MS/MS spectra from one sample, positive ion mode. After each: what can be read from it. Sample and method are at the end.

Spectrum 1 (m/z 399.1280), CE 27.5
70.0657 / 260,
85.0289 / 310 [C4H5O2+],
86.0969 / 250,
95.0131 / 220 [C5H3O2+],
103.0545 / 1680 [C8H7+],
131.0490 / 10000 [C9H7O+],
141.0181 / 380 [C6H5O4+],
205.0854 / 200 [C12H13O3+],
223.0963 / 650 [C12H15O4+]
-> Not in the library, but it fragments like 6-(3-benzoyloxy-2-hydroxypropoxy)-3,4,5-trihydroxyoxane-2-carboxylic acid (O=C(OCC(O)COC1OC(C(=O)O)C(O)C(O)C1O)c1ccccc1) offset by +26.0157 = +C2H2. (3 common, 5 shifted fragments) Formula C18H22O10, [M+H]+. Likely change: C2H2 more (two carbons and a double bond). The scaffold is a hypothesis.

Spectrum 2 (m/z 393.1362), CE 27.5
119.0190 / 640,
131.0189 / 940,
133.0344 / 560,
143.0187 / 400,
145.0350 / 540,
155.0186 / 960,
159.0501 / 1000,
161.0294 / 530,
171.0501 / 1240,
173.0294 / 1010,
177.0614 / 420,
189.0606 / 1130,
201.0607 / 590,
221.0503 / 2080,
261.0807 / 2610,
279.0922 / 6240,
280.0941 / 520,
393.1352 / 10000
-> No annotation.

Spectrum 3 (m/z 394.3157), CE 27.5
57.0706 / 10000 [C4H9+],
59.0499 / 910 [C3H7O+],
69.0705 / 440 [C5H9+],
69.9289 / 490,
71.0862 / 8369 [C5H11+],
85.1017 / 6689 [C6H13+],
89.0601 / 2690 [C4H9O2+],
98.9844 / 550,
99.1171 / 1240 [C7H15+],
103.0392 / 1120 [C4H7O3+],
113.1327 / 610 [C8H17+],
133.0859 / 1060 [C6H13O3+],
155.0103 / 620,
155.1791 / 960 [C11H23+],
177.1113 / 450,
195.1224 / 2581 [C8H19O5+],
213.2208 / 1290 [C14H29O+],
377.3260 / 2469
-> Ion C20H44NO6+, likely [M+NH4]+ of C20H40O6; structure open.

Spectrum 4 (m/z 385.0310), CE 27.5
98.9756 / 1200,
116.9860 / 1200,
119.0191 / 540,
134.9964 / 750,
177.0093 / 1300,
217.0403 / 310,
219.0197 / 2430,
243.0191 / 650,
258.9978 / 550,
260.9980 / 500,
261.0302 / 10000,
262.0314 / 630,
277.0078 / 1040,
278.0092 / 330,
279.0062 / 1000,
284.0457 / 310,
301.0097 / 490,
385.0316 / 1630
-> No annotation.

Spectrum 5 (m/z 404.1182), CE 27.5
89.0391 / 610 [C7H5+],
117.0336 / 2030 [C8H5O+],
136.0392 / 1250,
145.0282 / 4910 [C9H5O2+],
149.0595 / 750 [C9H9O2+],
177.0544 / 10000 [C10H9O3+],
178.0581 / 340,
210.0762 / 240,
228.0863 / 290
-> Composition C16H22NO11+; not identified further.

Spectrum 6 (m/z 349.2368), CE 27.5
57.0342 / 1580 [C3H5O+],
67.0549 / 2400 [C5H7+],
69.0706 / 1880 [C5H9+],
79.0547 / 1860 [C6H7+],
81.0704 / 3191 [C6H9+],
91.0546 / 1700 [C7H7+],
93.0702 / 2800 [C7H9+],
95.0859 / 1990 [C7H11+],
105.0701 / 2419 [C8H9+],
107.0857 / 1801 [C8H11+],
109.0650 / 1281 [C7H9O+],
119.0856 / 1379 [C9H11+],
131.0854 / 1620 [C10H11+],
133.1010 / 1840 [C10H13+],
145.1009 / 1170 [C11H13+],
257.1899 / 1429 [C18H25O+ loss of C3H8O3],
275.2000 / 10000 [C18H27O2+ loss of C3H6O2],
349.2365 / 5322 [C21H33O4+ (precursor)]
-> Composition C21H33O4+; not identified further.
Chance of each structure for C21H34O5 [M+H-H2O]+: 38% CCC=CCC1C(=O)C=CC1CCCCCCCC(=O)OCC(O)CO | 62% other

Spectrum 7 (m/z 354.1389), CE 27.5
61.0292 / 700 [C2H5O2+],
70.0659 / 500 [C4H8N+],
73.0290 / 3230 [C3H5O2+],
84.0449 / 7949 [C4H6NO+],
88.0761 / 690 [C4H10NO+],
96.0449 / 590 [C5H6NO+],
98.0604 / 600 [C5H8NO+],
106.0864 / 460 [C4H12NO2+],
115.0390 / 390,
126.0549 / 10000 [C6H8NO2+],
138.0547 / 5171 [C7H8NO2+],
144.0654 / 1060 [C6H10NO3+],
168.0654 / 1851 [C8H10NO3+],
186.0757 / 1400 [C8H12NO4+],
204.0864 / 10000 [C8H14NO5+],
222.0970 / 1520 [C8H16NO6+],
274.2735 / 3081,
336.1287 / 630 [C13H22NO9+ loss of H2O]
-> Composition C13H24NO10+; not identified further.

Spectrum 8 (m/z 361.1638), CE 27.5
91.0547 / 2230 [C7H7+],
107.0493 / 3230 [C7H7O+],
129.0698 / 2581 [C10H9+],
137.0596 / 2159 [C8H9O2+],
151.0750 / 1990 [C9H11O2+],
157.0645 / 1949 [C11H9O+],
161.0595 / 3359 [C10H9O2+],
163.0752 / 1970 [C10H11O2+],
167.0702 / 7021 [C9H11O3+],
181.0856 / 10000 [C10H13O3+],
189.0907 / 7549 [C12H13O2+],
207.1012 / 1510 [C12H15O3+],
225.0903 / 2000 [C15H13O2+],
257.1165 / 1830 [C16H17O3+],
285.1115 / 3501 [C17H17O4+ loss of C3H8O2],
315.1220 / 1870 [C18H19O5+ loss of C2H6O],
317.1376 / 2661 [C18H21O5+ loss of C2H4O],
361.1666 / 1541 [C20H25O6+ (precursor)]
-> Composition C20H25O6+; not identified further.

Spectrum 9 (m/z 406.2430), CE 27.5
70.0658 / 2400,
81.0704 / 5649 [C6H9+],
83.0497 / 3931 [C5H7O+],
85.0289 / 3701 [C4H5O2+],
95.0497 / 2280 [C6H7O+],
95.0859 / 2450 [C7H11+],
107.0856 / 2629 [C8H11+],
109.0650 / 3821 [C7H9O+],
119.0491 / 2639 [C8H7O+],
121.1012 / 5791 [C9H13+],
123.1168 / 6938 [C9H15+],
133.1010 / 2260 [C10H13+],
147.0438 / 10000 [C9H7O2+],
151.1114 / 2390 [C10H15O+],
167.1065 / 5708 [C10H15O2+],
209.1534 / 8188 [C13H21O2+],
227.1638 / 7612 [C13H23O3+],
259.1107 / 4641
-> Composition C19H36NO8+; not identified further.

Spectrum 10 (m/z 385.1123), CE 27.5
71.0498 / 1990 [C4H7O+],
85.0289 / 6201 [C4H5O2+],
97.0287 / 1180 [C5H5O2+],
105.0701 / 5400 [C8H9+],
115.0542 / 1200 [C9H7+],
127.0389 / 1170 [C6H7O3+],
129.0546 / 1130 [C6H9O3+],
133.0647 / 5742 [C9H9O+],
145.0492 / 1560 [C6H9O4+],
147.0440 / 1290 [C9H7O2+],
161.0595 / 10000 [C10H9O2+],
167.0701 / 3330 [C9H11O3+],
177.0544 / 1530 [C10H9O3+],
193.0857 / 6650 [C11H13O3+],
207.0650 / 1020 [C11H11O4+],
251.0909 / 2749 [C13H15O5+],
261.0749 / 1300,
307.0801 / 910
-> Ion C17H21O10+, likely [M+H]+ of C17H20O10; structure open.

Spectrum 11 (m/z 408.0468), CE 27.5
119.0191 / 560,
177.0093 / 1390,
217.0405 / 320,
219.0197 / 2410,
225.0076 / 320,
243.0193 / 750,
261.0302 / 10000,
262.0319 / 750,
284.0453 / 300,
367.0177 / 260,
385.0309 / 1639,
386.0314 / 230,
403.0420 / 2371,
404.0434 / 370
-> Unknown.

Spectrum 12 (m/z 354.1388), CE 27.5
61.0292 / 830 [C2H5O2+],
62.0608 / 360,
73.0291 / 3230 [C3H5O2+],
84.0449 / 8042 [C4H6NO+],
96.0447 / 770 [C5H6NO+],
98.0604 / 510 [C5H8NO+],
115.0391 / 320,
121.1012 / 390,
126.0550 / 10000 [C6H8NO2+],
138.0548 / 4670 [C7H8NO2+],
144.0654 / 1180 [C6H10NO3+],
168.0653 / 1700 [C8H10NO3+],
186.0757 / 1240 [C8H12NO4+],
204.0864 / 9829 [C8H14NO5+],
205.0895 / 350,
208.1326 / 390,
222.0972 / 1429 [C8H16NO6+],
336.1280 / 690 [C13H22NO9+ loss of H2O]
-> Composition C13H24NO10+; not identified further.

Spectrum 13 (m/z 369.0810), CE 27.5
83.0133 / 200,
88.0220 / 270,
89.0390 / 730 [C7H5+],
117.0336 / 2360 [C8H5O+],
134.0267 / 390,
145.0282 / 5918 [C9H5O2+],
149.0596 / 840 [C9H9O2+],
177.0544 / 10000 [C10H9O3+],
178.0575 / 230,
369.0807 / 1470 [C16H17O10+ (precursor)]
-> Ion C16H17O10+, likely [M+H]+ of C16H16O10; structure open.

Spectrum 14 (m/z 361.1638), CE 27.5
91.0547 / 2230 [C7H7+],
107.0493 / 3230 [C7H7O+],
129.0698 / 2581 [C10H9+],
137.0596 / 2159 [C8H9O2+],
151.0750 / 1990 [C9H11O2+],
157.0645 / 1949 [C11H9O+],
161.0595 / 3359 [C10H9O2+],
163.0752 / 1970 [C10H11O2+],
167.0702 / 7021 [C9H11O3+],
181.0856 / 10000 [C10H13O3+],
189.0907 / 7549 [C12H13O2+],
207.1012 / 1510 [C12H15O3+],
225.0903 / 2000 [C15H13O2+],
257.1165 / 1830 [C16H17O3+],
285.1115 / 3501 [C17H17O4+ loss of C3H8O2],
315.1220 / 1870 [C18H19O5+ loss of C2H6O],
317.1376 / 2661 [C18H21O5+ loss of C2H4O],
361.1666 / 1541 [C20H25O6+ (precursor)]
-> Composition C20H25O6+; not identified further.

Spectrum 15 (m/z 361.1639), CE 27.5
91.0546 / 3940 [C7H7+],
105.0703 / 2849 [C8H9+],
107.0493 / 4839 [C7H7O+],
121.0648 / 1949 [C8H9O+],
129.0697 / 2810 [C10H9+],
137.0595 / 7930 [C8H9O2+],
151.0751 / 5332 [C9H11O2+],
153.0543 / 1870 [C8H9O3+],
161.0595 / 8179 [C10H9O2+],
161.0956 / 1790 [C11H13O+],
163.0751 / 4160 [C10H11O2+],
167.0704 / 5928 [C9H11O3+],
181.0857 / 8379 [C10H13O3+],
189.0906 / 10000 [C12H13O2+],
207.1011 / 4810 [C12H15O3+],
285.1112 / 3911,
287.1263 / 2529,
317.1375 / 2111 [C18H21O5+ loss of C2H4O]
-> The ion is best explained as C20H25O6+.

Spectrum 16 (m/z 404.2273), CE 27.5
70.0658 / 4570,
85.0288 / 880 [C4H5O2+],
86.0969 / 1470,
87.0445 / 720 [C4H7O2+],
95.0495 / 650 [C6H7O+],
99.0444 / 1010 [C5H7O2+],
107.0857 / 3701 [C8H11+],
121.1015 / 960 [C9H13+],
123.0805 / 10000 [C8H11O+],
123.1168 / 660 [C9H15+],
125.0961 / 2440 [C8H13O+],
149.0959 / 4160 [C10H13O+],
167.0701 / 640 [C9H11O3+],
167.1066 / 1300 [C10H15O2+],
207.1377 / 980 [C13H19O2+],
225.1481 / 7632 [C13H21O3+],
347.1895 / 1000,
347.6904 / 760
-> Composition C19H34NO8+; not identified further.

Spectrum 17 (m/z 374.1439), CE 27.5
70.0658 / 1680,
84.0449 / 790,
84.0813 / 830,
85.0289 / 1610 [C4H5O2+],
86.0969 / 1689,
91.0547 / 1591 [C7H7+],
117.0335 / 1020 [C8H5O+],
119.0492 / 1110 [C8H7O+],
136.0755 / 3169,
145.0282 / 3689 [C9H5O2+],
147.0438 / 1740 [C9H7O2+],
149.0596 / 770 [C9H9O2+],
150.0580 / 870,
177.0544 / 10000 [C10H9O3+],
195.0650 / 5859 [C10H11O4+],
205.0855 / 910 [C12H13O3+],
233.0804 / 1520 [C13H13O4+],
279.0859 / 3950 [C14H15O6+ loss of C2H9NO3]
-> Composition C16H24NO9+; not identified further.

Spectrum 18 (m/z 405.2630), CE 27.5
55.0550 / 2180 [C4H7+],
67.0549 / 4561 [C5H7+],
79.0548 / 4031 [C6H7+],
81.0704 / 5122 [C6H9+],
91.0547 / 4380 [C7H7+],
93.0703 / 4490 [C7H9+],
95.0859 / 3840 [C7H11+],
105.0701 / 4751 [C8H9+],
107.0858 / 3130 [C8H11+],
117.0700 / 2700 [C9H9+],
119.0857 / 3669 [C9H11+],
131.0855 / 3420 [C10H11+],
133.1011 / 2771 [C10H13+],
145.1010 / 3010 [C11H13+],
159.1166 / 2250 [C12H15+],
369.2418 / 4561 [C24H33O3+ loss of 2 H2O],
387.2523 / 4370 [C24H35O4+ loss of H2O],
405.2628 / 10000 [C24H37O5+ (precursor)]
-> Composition C24H37O5+; not identified further.

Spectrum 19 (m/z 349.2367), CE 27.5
57.0342 / 1580 [C3H5O+],
67.0550 / 3059 [C5H7+],
69.0706 / 1689 [C5H9+],
79.0548 / 4771 [C6H7+],
81.0704 / 10000 [C6H9+],
91.0547 / 2800 [C7H7+],
93.0703 / 2820 [C7H9+],
95.0860 / 2150 [C7H11+],
105.0701 / 3511 [C8H9+],
107.0858 / 1930 [C8H11+],
109.0650 / 3511 [C7H9O+],
119.0856 / 2450 [C9H11+],
131.0854 / 1670 [C10H11+],
133.1011 / 2490 [C10H13+],
138.0546 / 1670,
145.1010 / 2170 [C11H13+],
275.2001 / 4800 [C18H27O2+ loss of C3H6O2],
349.2368 / 7671 [C21H33O4+ (precursor)]
-> Composition C21H33O4+; not identified further.
Chance of each structure for C21H34O5 [M+H-H2O]+: 38% CCC=CCC1C(=O)C=CC1CCCCCCCC(=O)OCC(O)CO | 62% other

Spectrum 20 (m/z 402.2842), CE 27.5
55.0550 / 2419 [C4H7+],
67.0549 / 4060 [C5H7+],
69.0706 / 2340 [C5H9+],
79.0548 / 3511 [C6H7+],
81.0704 / 10000 [C6H9+],
91.0547 / 2849 [C7H7+],
93.0703 / 3279 [C7H9+],
95.0859 / 2900 [C7H11+],
105.0701 / 2800 [C8H9+],
107.0857 / 2180 [C8H11+],
109.0649 / 3130 [C7H9O+],
119.0856 / 2610 [C9H11+],
121.1012 / 1680 [C9H13+],
133.1010 / 1910 [C10H13+],
147.1166 / 1899 [C11H15+],
275.2002 / 9448 [C18H27O2+],
349.2368 / 9858 [C21H33O4+ loss of 2 H2O + NH3],
367.2477 / 7349 [C21H35O5+ loss of H2O + NH3]
-> Ion C21H40NO6+, likely [M+NH4]+ of C21H36O6; structure open.

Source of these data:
Source given for the study: Pithecellobium dulce
Acquired on: Q Exactive
Data set: Reference metabolome of Pithecellobium dulce, several tissues, redundant spectra removed
